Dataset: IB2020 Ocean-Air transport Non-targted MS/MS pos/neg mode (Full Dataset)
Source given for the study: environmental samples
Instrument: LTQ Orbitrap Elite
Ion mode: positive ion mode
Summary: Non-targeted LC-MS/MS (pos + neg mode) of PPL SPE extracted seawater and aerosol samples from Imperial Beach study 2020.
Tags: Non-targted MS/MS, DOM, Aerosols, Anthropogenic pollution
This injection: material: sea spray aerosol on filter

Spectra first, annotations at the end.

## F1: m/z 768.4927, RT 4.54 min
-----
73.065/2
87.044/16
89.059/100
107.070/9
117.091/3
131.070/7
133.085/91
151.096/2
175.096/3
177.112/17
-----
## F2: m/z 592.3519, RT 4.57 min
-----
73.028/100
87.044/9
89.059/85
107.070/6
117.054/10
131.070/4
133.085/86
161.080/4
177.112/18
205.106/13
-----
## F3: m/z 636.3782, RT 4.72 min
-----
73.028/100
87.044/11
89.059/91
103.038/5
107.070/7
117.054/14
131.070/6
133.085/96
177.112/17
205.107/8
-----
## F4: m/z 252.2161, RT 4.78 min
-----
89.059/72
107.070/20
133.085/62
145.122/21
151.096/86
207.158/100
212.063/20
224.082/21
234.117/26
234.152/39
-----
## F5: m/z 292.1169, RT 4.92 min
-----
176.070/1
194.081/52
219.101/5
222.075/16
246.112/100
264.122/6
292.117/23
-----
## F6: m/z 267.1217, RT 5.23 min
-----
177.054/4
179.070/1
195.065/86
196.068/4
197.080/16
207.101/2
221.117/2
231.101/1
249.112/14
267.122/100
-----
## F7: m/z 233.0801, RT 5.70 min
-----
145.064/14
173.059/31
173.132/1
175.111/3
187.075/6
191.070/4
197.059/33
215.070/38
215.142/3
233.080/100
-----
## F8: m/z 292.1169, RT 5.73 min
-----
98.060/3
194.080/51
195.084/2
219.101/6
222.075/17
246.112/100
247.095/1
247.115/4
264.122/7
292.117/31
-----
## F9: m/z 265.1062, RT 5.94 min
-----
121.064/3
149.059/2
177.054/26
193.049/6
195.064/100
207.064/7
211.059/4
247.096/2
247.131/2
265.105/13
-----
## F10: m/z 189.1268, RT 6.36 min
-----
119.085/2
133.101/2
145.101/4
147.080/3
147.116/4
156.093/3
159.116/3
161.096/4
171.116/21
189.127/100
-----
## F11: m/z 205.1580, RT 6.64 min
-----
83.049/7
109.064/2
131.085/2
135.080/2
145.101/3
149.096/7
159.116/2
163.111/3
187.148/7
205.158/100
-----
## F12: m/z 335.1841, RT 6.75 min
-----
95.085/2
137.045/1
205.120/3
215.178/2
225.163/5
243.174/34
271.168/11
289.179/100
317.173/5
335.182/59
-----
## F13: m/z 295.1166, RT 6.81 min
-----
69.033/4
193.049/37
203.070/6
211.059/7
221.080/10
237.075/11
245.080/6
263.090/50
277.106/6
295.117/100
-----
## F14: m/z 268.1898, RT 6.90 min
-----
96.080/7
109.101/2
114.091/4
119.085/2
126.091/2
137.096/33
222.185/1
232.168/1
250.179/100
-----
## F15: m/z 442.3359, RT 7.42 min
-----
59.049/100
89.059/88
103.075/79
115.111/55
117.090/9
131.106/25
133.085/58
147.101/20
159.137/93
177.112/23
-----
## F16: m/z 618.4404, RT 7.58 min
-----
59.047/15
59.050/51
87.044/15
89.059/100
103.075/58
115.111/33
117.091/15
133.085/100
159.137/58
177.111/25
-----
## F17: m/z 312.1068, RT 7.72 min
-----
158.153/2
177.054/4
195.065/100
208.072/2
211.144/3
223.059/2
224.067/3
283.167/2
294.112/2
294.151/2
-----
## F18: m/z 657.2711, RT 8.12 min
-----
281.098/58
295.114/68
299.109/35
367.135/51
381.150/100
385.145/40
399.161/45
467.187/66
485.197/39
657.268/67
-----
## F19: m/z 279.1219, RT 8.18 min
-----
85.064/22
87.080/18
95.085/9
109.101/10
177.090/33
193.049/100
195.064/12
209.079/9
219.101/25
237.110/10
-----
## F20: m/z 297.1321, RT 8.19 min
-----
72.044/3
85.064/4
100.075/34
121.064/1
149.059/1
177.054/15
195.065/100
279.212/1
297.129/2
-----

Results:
F1 (768.4927): C34H74NO17+; most likely C34H70O17 as [M+NH4]+. No structure assigned. Likely class: Organooxygen compounds.
Chance of each structure for C34H70O17 [M+NH4]+: CCC(CO)(COCCOCCOCCOCCOCCOCCOCCO)COCCOCCOCCOCCOCCOCCOCCO (in silico) (7%) | CCC(COCCOCCOCCOCCO)(COCCOCCOCCOCCOCCO)COCCOCCOCCOCCOCCO (in silico) (4%) | other (89%)
Assigned peaks: 87.044 C4H7O2+ | 89.059 C4H9O2+ | 107.070 C4H11O3+ | 131.070 C6H11O3+ | 133.085 C6H13O3+ | 177.112 C8H17O4+
F2 (592.3519): C25H54NO14+; most likely C25H50O14 as [M+NH4]+. No structure assigned.
Chance of each structure for C25H50O14 [M+NH4]+: O=COCCOCCOCCOCCOCCOCCOCCOCCOCCOCCOCCOCCO (in silico) (19%) | COC(=O)COCCOCCOCCOCCOCCOCCOCCOCCOCCOCCOCCO (5%) | O=C(O)CCOCCOCCOCCOCCOCCOCCOCCOCCOCCOCCOCCO (4%) | other (72%)
Assigned peaks: 73.028 C3H5O2+ | 87.044 C4H7O2+ | 89.059 C4H9O2+ | 107.070 C4H11O3+ | 117.054 C5H9O3+ | 131.070 C6H11O3+ | 133.085 C6H13O3+ | 177.112 C8H17O4+ | 205.106 C9H17O5+
F3 (636.3782): C27H58NO15+; most likely C27H54O15 as [M+NH4]+. No structure assigned.
Chance of each structure for C27H54O15 [M+NH4]+: O=C(O)CCOCCOCCOCCOCCOCCOCCOCCOCCOCCOCCOCCOCCO (16%) | O=COCCOCCOCCOCCOCCOCCOCCOCCOCCOCCOCCOCCOCCO (in silico) (11%) | COC(=O)COCCOCCOCCOCCOCCOCCOCCOCCOCCOCCOCCOCCO (7%) | other (66%)
Assigned peaks: 73.028 C3H5O2+ | 87.044 C4H7O2+ | 89.059 C4H9O2+ | 103.038 C4H7O3+ | 107.070 C4H11O3+ | 117.054 C5H9O3+ | 131.070 C6H11O3+ | 133.085 C6H13O3+ | 177.112 C8H17O4+
F4 (252.2161): C12H30NO4+; most likely C12H26O4 as [M+NH4]+. No structure assigned.
Assigned peaks: 89.059 C4H9O2+ | 107.070 C4H11O3+ | 133.085 C6H13O3+ | 151.096 C6H15O4+ | 207.158 C10H23O4+ (loss of C2H7N)
F5 (292.1169): Composition C15H18NO5+; not identified further.
Assigned peaks: 194.081 C10H12NO3+ (loss of C5H6O2) | 219.101 C13H15O3+ (loss of C2H3NO2) | 222.075 C11H12NO4+ (loss of C4H6O) | 246.112 C14H16NO3+ (loss of CH2O2) | 264.122 C14H18NO4+ (loss of CO) | 292.117 C15H18NO5+ precursor
F6 (267.1217): C14H19O5+; most likely C14H18O5 as [M+H]+. No structure assigned.
Assigned peaks: 177.054 C10H9O3+ (loss of C4H10O2) | 195.065 C10H11O4+ (loss of C4H8O) | 197.080 C10H13O4+ (loss of C4H6O) | 249.112 C14H17O4+ (loss of H2O) | 267.122 C14H19O5+ precursor
F7 (233.0801): Composition C13H13O4+; not identified further.
Assigned peaks: 145.064 C10H9O+ (loss of C3H4O3) | 173.059 C11H9O2+ (loss of C2H4O2) | 187.075 C12H11O2+ (loss of CH2O2) | 191.070 C11H11O3+ (loss of C2H2O) | 197.059 C13H9O2+ (loss of 2 H2O) | 215.070 C13H11O3+ (loss of H2O) | 233.080 C13H13O4+ precursor
F8 (292.1169): Composition C15H18NO5+; not identified further.
Assigned peaks: 194.080 C10H12NO3+ (loss of C5H6O2) | 219.101 C13H15O3+ (loss of C2H3NO2) | 222.075 C11H12NO4+ (loss of C4H6O) | 246.112 C14H16NO3+ (loss of CH2O2) | 264.122 C14H18NO4+ (loss of CO) | 292.117 C15H18NO5+ precursor
F9 (265.1062): Composition C14H17O5+; not identified further.
Assigned peaks: 177.054 C10H9O3+ (loss of C4H8O2) | 193.049 C10H9O4+ (loss of C4H8O) | 195.064 C10H11O4+ (loss of C4H6O) | 207.064 C11H11O4+ (loss of C3H6O) | 211.059 C10H11O5+ (loss of C4H6) | 265.105 C14H17O5+ precursor
F10 (189.1268): Composition C13H17O+; not identified further.
Assigned peaks: 119.085 C9H11+ (loss of C4H6O) | 133.101 C10H13+ (loss of C3H4O) | 145.101 C11H13+ (loss of C2H4O) | 147.080 C10H11O+ (loss of C3H6) | 147.116 C11H15+ (loss of C2H2O) | 156.093 C12H12+• | 159.116 C12H15+ (loss of CH2O) | 161.096 C11H13O+ (loss of C2H4) | 171.116 C13H15+ (loss of H2O) | 189.127 C13H17O+ precursor
F11 (205.1580): Composition C14H21O+; not identified further.
Assigned peaks: 83.049 C5H7O+ | 109.064 C7H9O+ (loss of C7H12) | 131.085 C10H11+ (loss of C4H10O) | 135.080 C9H11O+ (loss of C5H10) | 145.101 C11H13+ (loss of C3H8O) | 149.096 C10H13O+ (loss of C4H8) | 159.116 C12H15+ (loss of C2H6O) | 163.111 C11H15O+ (loss of C3H6) | 187.148 C14H19+ (loss of H2O) | 205.158 C14H21O+ precursor
F12 (335.1841): C19H27O5+; most likely C19H26O5 as [M+H]+. No structure assigned.
Assigned peaks: 225.163 C17H21+ | 243.174 C17H23O+ (loss of C2H4O4) | 271.168 C18H23O2+ (loss of CH2O2 + H2O) | 289.179 C18H25O3+ (loss of CH2O2) | 317.173 C19H25O4+ (loss of H2O) | 335.182 C19H27O5+ precursor
F13 (295.1166): C15H19O6+; most likely C15H18O6 as [M+H]+. No structure assigned.
Chance of each structure for C15H18O6 [M+H]+: Erinaceolactone G, COC(=O)CC(C)Cc1c(OC)cc2c(c1O)COC2=O (18%) | COc1cc(O)c2c(c1)C1OC(C)(OC)CC1(O)CC2=O (3%) | other (79%)
Assigned peaks: 69.033 C4H5O+ | 193.049 C10H9O4+ | 203.070 C12H11O3+ (loss of C3H8O3) | 211.059 C10H11O5+ (loss of C5H8O) | 221.080 C12H13O4+ (loss of C3H6O2) | 237.075 C12H13O5+ (loss of C3H6O) | 245.080 C14H13O4+ (loss of CH6O2) | 263.090 C14H15O5+ (loss of CH4O) | 277.106 C15H17O5+ (loss of H2O) | 295.117 C15H19O6+ precursor
F14 (268.1898): C15H26NO3+; most likely C15H25NO3 as [M+H]+. No structure assigned.
Chance of each structure for C15H25NO3 [M+H]+: 2-[1-[(2-oxoazepan-1-yl)methyl]cyclohexyl]acetic acid, O=C(O)CC1(CN2CCCCCC2=O)CCCCC1 (45%) | other (55%)
Assigned peaks: 96.080 C6H10N+ | 114.091 C6H12NO+ | 137.096 C9H13O+ | 250.179 C15H24NO2+ (loss of H2O)
F15 (442.3359): C21H48NO8+; most likely C21H44O8 as [M+NH4]+. No structure assigned.
Assigned peaks: 59.049 C3H7O+ | 89.059 C4H9O2+ | 103.075 C5H11O2+ | 115.111 C7H15O+ | 117.090 C6H13O2+ | 131.106 C7H15O2+ | 133.085 C6H13O3+ | 147.101 C7H15O3+ | 159.137 C9H19O2+ | 177.112 C8H17O4+
F16 (618.4404): C29H64NO12+; most likely C29H60O12 as [M+NH4]+. No structure assigned.
Assigned peaks: 59.050 C3H7O+ | 87.044 C4H7O2+ | 89.059 C4H9O2+ | 103.075 C5H11O2+ | 115.111 C7H15O+ | 117.091 C6H13O2+ | 133.085 C6H13O3+ | 159.137 C9H19O2+ | 177.111 C8H17O4+
F17 (312.1068): Composition C14H18NO7+; not identified further.
Assigned peaks: 195.065 C10H11O4+
F18 (657.2711): C29H46NaO15+; most likely C29H46O15 as [M+Na]+. No structure assigned. Likely class: Carboxylic acids and derivatives.
Chance of each structure for C29H46O15 [M+Na]+: COC(=O)CC(C)OC(=O)CC(C)OC(=O)CC(C)OC(=O)CC(C)OC(=O)CC(C)OC(=O)CC(C)OC(=O)CC(C)O (in silico) (18%) | other (82%)
Assigned peaks: 281.098 C12H18NaO6+ | 295.114 C13H20NaO6+ | 299.109 C12H20NaO7+ | 367.135 C16H24NaO8+ | 381.150 C17H26NaO8+ | 385.145 C16H26NaO9+ | 399.161 C17H28NaO9+ | 467.187 C21H32NaO10+ | 485.197 C21H34NaO11+ | 657.268 C29H46NaO15+ precursor
F19 (279.1219): Composition C15H19O5+; not identified further.
Assigned peaks: 85.064 C5H9O+ | 87.080 C5H11O+ | 95.085 C7H11+ | 109.101 C8H13+ | 177.090 C11H13O2+ | 193.049 C10H9O4+ (loss of C5H10O) | 195.064 C10H11O4+ (loss of C5H8O) | 209.079 C11H13O4+ (loss of C4H6O) | 219.101 C13H15O3+ (loss of C2H4O2)
F20 (297.1321): Composition C15H21O6+; not identified further. This ion alone may not settle the call.
Assigned peaks: 85.064 C5H9O+ | 177.054 C10H9O3+ | 195.065 C10H11O4+ | 297.129 C15H21O6+ precursor
